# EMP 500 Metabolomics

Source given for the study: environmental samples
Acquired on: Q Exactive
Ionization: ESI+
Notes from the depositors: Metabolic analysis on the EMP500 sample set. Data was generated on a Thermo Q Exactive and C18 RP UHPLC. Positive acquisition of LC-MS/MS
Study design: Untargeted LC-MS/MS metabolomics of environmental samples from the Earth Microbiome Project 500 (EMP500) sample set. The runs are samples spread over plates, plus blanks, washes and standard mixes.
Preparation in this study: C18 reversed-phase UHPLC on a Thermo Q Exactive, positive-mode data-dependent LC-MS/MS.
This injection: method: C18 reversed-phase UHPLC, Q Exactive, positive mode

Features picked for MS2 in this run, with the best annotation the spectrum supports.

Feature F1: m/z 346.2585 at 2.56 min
59.0496 <43.2> C3H7O+
60.0448 <100.0>
71.0494 <39.3> C4H7O+
107.0855 <62.8> C8H11+
123.0804 <37.5> C8H11O+
125.0961 <79.5> C8H13O+
143.1067 <52.6> C8H15O2+
155.1066 <40.5> C9H15O2+
275.2000 <59.4> C18H27O2+ (H9NO3 lost)
293.2104 <40.7> C18H29O3+ (2 H2O + NH3 lost)
-> Ion formula probably C18H36NO5+. Estimated probability 0.56.

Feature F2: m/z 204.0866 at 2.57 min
60.0448 <100.0> C2H6NO+
68.0498 <9.7> C4H6N+
84.0445 <10.0> C4H6NO+
96.0444 <33.3> C5H6NO+
97.0284 <28.4> C5H5O2+
114.0550 <43.7> C5H8NO2+ (C3H6O3 lost)
126.0550 <23.0> C6H8NO2+ (C2H6O3 lost)
138.0549 <11.2> C7H8NO2+ (CH6O3 lost)
142.1591 <9.8>
204.0867 <45.6> C8H14NO5+ (precursor)
-> The ion is C8H14NO5+. Class: Organooxygen compounds. Estimated probability 1.00.

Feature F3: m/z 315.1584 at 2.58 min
107.0491 <10.7> C7H7O+
111.0804 <8.2> C7H11O+
131.0491 <10.1> C9H7O+
149.0598 <14.1> C9H9O2+
199.0753 <8.8> C13H11O2+
211.0754 <69.3> C14H11O2+
225.0911 <31.7> C15H13O2+ (C4H10O2 lost)
237.0909 <24.6> C16H13O2+ (C3H10O2 lost)
241.0859 <10.7> C15H13O3+ (C4H10O lost)
279.1374 <100.0> C19H19O2+ (2 H2O lost)
-> The ion is C19H23O4+. Estimated probability 1.00.

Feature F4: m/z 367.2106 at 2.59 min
93.0699 <7.4> C7H9+
95.0855 <7.9> C7H11+
99.0440 <17.2> C5H7O2+
107.0856 <8.0> C8H11+
109.0648 <7.1> C7H9O+
123.0805 <7.3> C8H11O+
125.0961 <7.1> C8H13O+
165.0908 <8.2> C10H13O2+
349.2007 <14.5> C20H29O5+ (H2O lost)
367.2099 <100.0> C20H31O6+ (precursor)
-> The ion is C20H31O6+. Estimated probability 0.97.

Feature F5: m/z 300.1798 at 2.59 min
89.0597 <36.3> C4H9O2+
107.0492 <100.0> C7H7O+
133.0859 <18.9> C6H13O3+
135.1168 <27.7> C10H15+
163.1118 <43.5> C11H15O+
183.1017 <25.8> C10H15O3+
223.1330 <15.4> C13H19O3+ (C2H7NO2 lost)
227.1279 <66.0> C12H19O4+ (C3H7NO lost)
265.1433 <25.4> C15H21O4+ (H2O + NH3 lost)
283.1533 <25.2> C15H23O5+ (NH3 lost)
-> The ion is C15H26NO5+. Estimated probability 1.00.

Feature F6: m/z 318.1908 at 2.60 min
95.0855 <15.2> C7H11+
107.0491 <67.9> C7H7O+
107.0856 <10.0> C8H11+
133.0648 <12.2> C9H9O+
135.1168 <26.5> C10H15+
145.1012 <12.6> C11H13+
163.1118 <49.3> C11H15O+
181.1222 <11.0> C11H17O2+
227.1279 <100.0> C12H19O4+ (C3H9NO2 lost)
283.1535 <68.4> C15H23O5+ (H2O + NH3 lost)
-> Likely formula C15H24O6 ([M+NH4]+, ion C15H28NO6+). Estimated probability 0.96.

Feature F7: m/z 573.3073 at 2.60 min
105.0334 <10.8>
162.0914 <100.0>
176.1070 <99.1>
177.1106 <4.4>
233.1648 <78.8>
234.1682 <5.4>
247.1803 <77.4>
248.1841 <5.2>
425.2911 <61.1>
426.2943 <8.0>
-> No confident match or formula.

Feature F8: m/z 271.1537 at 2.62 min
81.0700 <40.1> C6H9+
93.0699 <29.9> C7H9+
95.0856 <33.1> C7H11+
107.0855 <35.6> C8H11+
109.1012 <38.1> C8H13+
133.1012 <69.9> C10H13+
147.1169 <34.4> C11H15+
149.0598 <100.0> C9H9O2+
151.1119 <33.7> C10H15O+
253.1969 <31.4>
-> The ion is C14H23O5+. Estimated probability 0.90.

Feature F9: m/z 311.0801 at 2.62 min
92.0494 <20.7> C6H6N+
108.0443 <31.7> C6H6NO+
155.0689 <4.8>
156.0114 <63.0> C6H6NO2S+
156.0768 <73.3> C6H10N3O2+
173.0584 <3.0>
218.0231 <12.0> C6H8N3O4S+ (C6H7N lost)
230.0795 <2.9>
245.1031 <18.3> C12H13N4O2+ (H2O2S lost)
311.0801 <100.0> C12H15N4O4S+ (precursor)
-> Neutral formula C12H14N4O4S ([M+H]+); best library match Sulfadimethoxine, SMILES COc1cc(NS(=O)(=O)c2ccc(N)cc2)nc(OC)n1. Ambiguous: Sulfadoxine (COc1ncnc(NS(=O)(=O)c2ccc(N)cc2)c1OC) fits too. Compound class: Benzene and substituted derivatives.

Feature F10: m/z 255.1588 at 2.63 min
87.0441 <33.9> C4H7O2+
89.0597 <10.0>
95.0855 <15.1> C7H11+
123.0804 <15.2> C8H11O+
141.0910 <29.2> C8H13O2+
149.0598 <16.5>
151.0756 <10.6> C9H11O2+
169.0860 <100.0> C9H13O3+ (C5H10O lost)
209.1536 <17.2> C13H21O2+ (CH2O2 lost)
255.1570 <10.3> C14H23O4+ (precursor)
-> The ion is C14H23O4+. Estimated probability 1.00.

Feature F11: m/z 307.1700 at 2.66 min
91.0541 <24.5> C7H7+
107.0491 <100.0> C7H7O+
131.0491 <87.0> C9H7O+
133.0647 <26.4> C9H9O+
147.0803 <19.3> C10H11O+
159.0804 <24.8> C11H11O+
173.0960 <39.3> C12H13O+
187.1117 <35.6> C13H15O+
213.1272 <18.1> C15H17O+ (C6H6O lost)
231.0991 <54.0>
-> The ion is C21H23O2+. Estimated probability 0.98.

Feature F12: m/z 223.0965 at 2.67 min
73.0287 <91.7> C3H5O2+
89.0598 <54.5> C4H9O2+
109.0649 <10.3> C7H9O+
121.0648 <41.4> C8H9O+
133.0859 <15.2>
135.0804 <16.7> C9H11O+ (C3H4O3 lost)
163.0755 <24.8> C10H11O2+ (C2H4O2 lost)
163.1119 <11.0>
177.0910 <10.5> C11H13O2+ (CH2O2 lost)
181.0860 <100.0> C10H13O3+ (C2H2O lost)
-> The ion is C12H15O4+. Estimated probability 1.00.

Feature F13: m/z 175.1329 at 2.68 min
55.0547 <46.4> C4H7+
69.0338 <10.8> C4H5O+
69.0702 <11.8> C5H9+
79.0544 <15.0> C6H7+ (C3H12O3 lost)
81.0700 <13.9> C6H9+ (C3H10O3 lost)
83.0856 <37.8> C6H11+ (C3H8O3 lost)
87.0441 <76.0> C4H7O2+ (C5H12O lost)
97.1012 <100.0> C7H13+ (C2H6O3 lost)
107.0855 <22.7> C8H11+ (CH8O3 lost)
125.0961 <60.9> C8H13O+ (CH6O2 lost)
-> Likely formula C9H18O3 ([M+H]+, ion C9H19O3+). Estimated probability 0.99.

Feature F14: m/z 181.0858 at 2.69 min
56.9652 <25.0>
79.0544 <50.9> C6H7+
93.0699 <26.1> C7H9+ (C3H4O3 lost)
105.0335 <100.0> C7H5O+ (C3H8O2 lost)
121.0648 <27.2> C8H9O+ (C2H4O2 lost)
121.1011 <43.8>
123.0440 <82.4> C7H7O2+ (C3H6O lost)
135.0804 <50.3> C9H11O+ (CH2O2 lost)
163.0752 <31.0> C10H11O2+ (H2O lost)
181.0861 <26.6> C10H13O3+ (precursor)
-> The ion is C10H13O3+. Estimated probability 1.00.

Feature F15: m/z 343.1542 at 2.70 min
59.0496 <100.0> C3H7O+
89.0597 <13.6>
99.0440 <10.5> C5H7O2+
109.0647 <18.6> C7H9O+
133.0284 <20.5> C8H5O2+
137.0596 <25.3> C8H9O2+
165.0547 <14.2> C9H9O3+
166.0625 <23.1> C9H10O3+•
181.0495 <11.9> C9H9O4+
325.1427 <17.0> C20H21O4+ (H2O lost)
-> Ion formula probably C20H23O5+. Estimated probability 0.77.

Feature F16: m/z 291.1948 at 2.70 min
99.0440 <60.7> C5H7O2+
119.0856 <32.8> C9H11+
133.1011 <37.6> C10H13+
135.0804 <52.2> C9H11O+
137.0962 <40.1> C9H13O+
145.1012 <38.2> C11H13+
147.1168 <100.0> C11H15+
245.1170 <31.2>
273.1844 <49.3> C18H25O2+ (H2O lost)
291.1962 <34.2> C18H27O3+ (precursor)
-> Likely formula C18H26O3 ([M+H]+, ion C18H27O3+). Estimated probability 0.80.

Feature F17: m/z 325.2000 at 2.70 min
81.0700 <64.4> C6H9+
83.0492 <84.3> C5H7O+
93.0699 <60.2> C7H9+
95.0855 <70.4> C7H11+
99.0440 <70.8> C5H7O2+
107.0855 <67.0> C8H11+
109.0648 <60.4> C7H9O+
123.0803 <65.2> C8H11O+
289.1795 <64.6> C18H25O3+ (2 H2O lost)
325.1997 <100.0> C18H29O5+ (precursor)
-> The ion is C18H29O5+. Estimated probability 0.93.

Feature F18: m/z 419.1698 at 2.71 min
107.0491 <11.0> C7H7O+
167.0703 <61.3> C9H11O3+
173.0597 <23.3> C11H9O2+
205.0859 <33.9> C12H13O3+
217.0860 <29.2> C13H13O3+
247.0964 <15.8> C14H15O4+
315.0855 <50.0> C17H15O6+
330.1095 <100.0> C18H18O6+•
331.1141 <12.3>
383.1488 <13.9>
-> C22H26O8, [M+H]+: syringaresinol or an isomer (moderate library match). COc1cc(C2OCC3C(c4cc(OC)c(O)c(OC)c4)OCC23)cc(OC)c1O

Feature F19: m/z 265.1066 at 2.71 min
117.0698 <14.2> C9H9+
145.0648 <46.1> C10H9O+
173.0598 <100.0> C11H9O2+ (C3H8O3 lost)
174.0632 <5.8>
190.0624 <24.9> C11H10O3+•
203.0701 <15.6> C12H11O3+ (C2H6O2 lost)
205.0860 <72.5> C12H13O3+ (C2H4O2 lost)
206.0896 <4.7>
217.0860 <50.1> C13H13O3+ (CH4O2 lost)
235.0964 <5.5> C13H15O4+ (CH2O lost)
-> The ion is C14H17O5+. Estimated probability 1.00.

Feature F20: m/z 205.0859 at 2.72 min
60.0448 <57.5>
96.0444 <21.2>
97.0285 <17.5> C5H5O2+
114.0549 <29.6>
117.0698 <42.1> C9H9+ (C3H4O3 lost)
126.0550 <12.7>
145.0648 <100.0> C10H9O+ (C2H4O2 lost)
155.0603 <10.9>
173.0597 <72.6> C11H9O2+ (CH4O lost)
205.0866 <27.2> C12H13O3+ (precursor)
-> The ion is C12H13O3+. Estimated probability 1.00.

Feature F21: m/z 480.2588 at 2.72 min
85.0285 <8.0> C4H5O2+
107.0491 <100.0> C7H7O+
108.0523 <2.7>
127.0388 <2.1> C6H7O3+
133.0647 <6.9> C9H9O+
147.0804 <6.9> C10H11O+
189.1273 <22.6> C13H17O+
283.1688 <34.1> C19H23O2+
284.1720 <2.7>
-> Neutral formula C25H34O8 ([M+NH4]+); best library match 2-[1,7-bis(4-hydroxyphenyl)heptan-3-yloxy]-6-(hydroxymethyl)oxane-3,4,5-triol, SMILES OCC1OC(OC(CCCCc2ccc(O)cc2)CCc2ccc(O)cc2)C(O)C(O)C1O. No standard was run, so an isomer is possible.

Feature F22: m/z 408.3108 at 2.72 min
95.0855 <14.0> C7H11+
107.0491 <16.5> C7H7O+
107.0855 <15.6> C8H11+
125.0961 <18.4> C8H13O+
145.1012 <14.6> C11H13+
227.1265 <17.9>
245.1344 <17.2>
251.1252 <20.1>
355.2633 <100.0> C24H35O2+ (2 H2O + NH3 lost)
372.2909 <26.9> C24H38NO2+ (2 H2O lost)
-> The ion is C24H42NO4+. Class: Steroids and steroid derivatives. Estimated probability 1.00.

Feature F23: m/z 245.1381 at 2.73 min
55.0547 <18.7> C4H7+
57.0339 <13.3> C3H5O+
83.0856 <22.7> C6H11+
97.1012 <77.2> C7H13+
107.0855 <23.6> C8H11+
125.0961 <100.0> C8H13O+
171.1016 <16.5> C9H15O3+ (C3H6O2 lost)
189.1120 <73.3> C9H17O4+ (C3H4O lost)
227.1277 <37.2> C12H19O4+ (H2O lost)
245.1376 <65.4> C12H21O5+ (precursor)
-> The ion is C12H21O5+. Estimated probability 0.99.

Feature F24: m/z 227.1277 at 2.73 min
67.0545 <16.7> C5H7+
97.1012 <32.1> C7H13+
107.0855 <21.5> C8H11+
109.1012 <26.9> C8H13+
123.0804 <12.5> C8H11O+
125.0961 <54.2> C8H13O+
127.1117 <12.5> C8H15O+
151.1118 <14.1> C10H15O+ (C2H4O3 lost)
189.1122 <26.6> C9H17O4+ (C3H2 lost)
227.1278 <100.0> C12H19O4+ (precursor)
-> The ion is C12H19O4+. Estimated probability 0.99.

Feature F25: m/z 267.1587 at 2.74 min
73.0286 <88.9> C3H5O2+
89.0597 <100.0>
95.0855 <29.4> C7H11+
99.0440 <32.7> C5H7O2+
119.0856 <27.1> C9H11+
133.0858 <43.5>
165.0911 <37.0> C10H13O2+
183.1015 <65.2> C10H15O3+ (C5H8O lost)
207.1017 <65.4> C12H15O3+ (C3H8O lost)
249.1478 <30.2> C15H21O3+ (H2O lost)
-> Ion formula probably C15H23O4+. Estimated probability 0.81.

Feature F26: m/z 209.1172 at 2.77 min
79.0544 <42.0> C6H7+
81.0700 <39.0> C6H9+
93.0699 <73.7> C7H9+
95.0855 <85.7> C7H11+
107.0855 <62.9> C8H11+
119.0855 <27.8> C9H11+ (C3H6O3 lost)
121.1011 <28.4> C9H13+ (C3H4O3 lost)
135.1168 <100.0> C10H15+ (C2H2O3 lost)
145.1012 <68.0> C11H13+ (CH2O2 + H2O lost)
163.1117 <92.5> C11H15O+ (CH2O2 lost)
-> The ion is C12H17O3+. Estimated probability 1.00.

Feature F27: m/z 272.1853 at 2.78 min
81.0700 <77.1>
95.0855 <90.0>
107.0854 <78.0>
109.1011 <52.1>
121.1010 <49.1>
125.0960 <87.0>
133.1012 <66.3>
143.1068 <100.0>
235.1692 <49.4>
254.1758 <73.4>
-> Unknown.

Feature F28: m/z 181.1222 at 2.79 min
85.0285 <94.3> C4H5O2+ (C7H12 lost)
93.0699 <71.4> C7H9+ (C4H8O2 lost)
99.0440 <49.3> C5H7O2+ (C6H10 lost)
107.0855 <45.5> C8H11+ (C3H6O2 lost)
121.0648 <54.8> C8H9O+ (C3H8O lost)
121.1012 <84.1> C9H13+ (C2H4O2 lost)
135.0804 <100.0> C9H11O+ (C2H6O lost)
163.0754 <60.1>
163.1118 <48.9> C11H15O+ (H2O lost)
181.1219 <64.2> C11H17O2+ (precursor)
-> The ion is C11H17O2+. Estimated probability 1.00.

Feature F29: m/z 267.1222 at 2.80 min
73.0286 <5.0> C3H5O2+
89.0597 <5.0> C4H9O2+
149.0962 <5.4> C10H13O+
161.0961 <10.4> C11H13O+
183.1016 <4.5> C10H15O3+ (C4H4O2 lost)
207.1016 <100.0> C12H15O3+ (C2H4O2 lost)
208.1050 <6.3>
221.1173 <10.3> C13H17O3+ (CH2O2 lost)
249.1120 <13.3> C14H17O4+ (H2O lost)
267.1223 <6.5> C14H19O5+ (precursor)
-> The ion is C14H19O5+. Estimated probability 0.98.

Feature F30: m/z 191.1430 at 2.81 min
93.0699 <5.2> C7H9+ (C6H10O lost)
97.0284 <6.8>
105.0699 <13.9> C8H9+ (C5H10O lost)
119.0856 <5.5> C9H11+ (C4H8O lost)
131.0855 <23.6> C10H11+ (C3H8O lost)
133.1012 <100.0> C10H13+ (C3H6O lost)
145.1012 <13.0> C11H13+ (C2H6O lost)
158.1090 <6.1>
173.1325 <32.8> C13H17+ (H2O lost)
191.1423 <8.3> C13H19O+ (precursor)
-> The ion is C13H19O+. Estimated probability 1.00.
